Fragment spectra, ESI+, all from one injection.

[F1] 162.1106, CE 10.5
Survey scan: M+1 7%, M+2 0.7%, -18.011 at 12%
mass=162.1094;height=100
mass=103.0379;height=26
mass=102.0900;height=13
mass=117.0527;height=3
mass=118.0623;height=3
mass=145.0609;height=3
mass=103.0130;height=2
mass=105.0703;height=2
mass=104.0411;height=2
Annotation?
Ion formula C7H16NO3+; adduct and structure open. Likely class: Organonitrogen compounds. Eluted at 2.4 min.
Annotated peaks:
  102.0900: C5H12NO+
  103.0379: C4H7O3+
  117.0527: C5H9O3+
  162.1094: precursor

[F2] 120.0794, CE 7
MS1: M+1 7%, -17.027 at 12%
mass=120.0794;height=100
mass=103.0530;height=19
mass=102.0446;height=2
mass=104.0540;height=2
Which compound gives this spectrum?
Ion formula C8H10N+; adduct and structure open. May be an in-source fragment. Eluted at 1.5 min.
Annotated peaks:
  102.0446: C8H6+•
  103.0530: C8H7+
  120.0794: precursor

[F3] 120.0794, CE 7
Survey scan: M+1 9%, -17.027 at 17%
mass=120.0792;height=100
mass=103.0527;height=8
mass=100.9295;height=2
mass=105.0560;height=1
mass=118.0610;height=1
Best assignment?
Ion formula C8H10N+; adduct and structure open. Eluted at 1.8 min.
Annotated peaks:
  103.0527: C8H7+
  120.0792: precursor

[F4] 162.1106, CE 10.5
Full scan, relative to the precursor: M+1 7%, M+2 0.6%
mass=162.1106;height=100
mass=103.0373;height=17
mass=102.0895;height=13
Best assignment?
Ion formula C7H16NO3+; adduct and structure open. Likely class: Organonitrogen compounds. Eluted at 1.9 min.
Annotated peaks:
  102.0895: C5H12NO+
  103.0373: C4H7O3+
  162.1106: precursor

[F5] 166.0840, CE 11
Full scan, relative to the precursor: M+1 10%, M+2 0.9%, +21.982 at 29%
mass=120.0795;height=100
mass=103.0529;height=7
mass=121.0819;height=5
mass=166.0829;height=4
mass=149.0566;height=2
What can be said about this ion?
Best structure, with high confidence: Phenylalanine, NC(Cc1ccccc1)C(=O)O (C9H11NO2, [M+H]+). Likely class: Carboxylic acids and derivatives. Eluted at 1.5 min.
Annotated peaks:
  103.0529: C8H7+
  120.0795: C8H10N+ phenylalanine immonium
  166.0829: precursor
Possible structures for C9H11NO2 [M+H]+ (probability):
  Phenylalanine, NC(Cc1ccccc1)C(=O)O: 0.94
  not listed: 0.06

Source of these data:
Sample origin: Homo sapiens
Mass spectrometer: Agilent 6550 QTOF
Method: RPLC positive mode
Material: follicular fluid
Sample: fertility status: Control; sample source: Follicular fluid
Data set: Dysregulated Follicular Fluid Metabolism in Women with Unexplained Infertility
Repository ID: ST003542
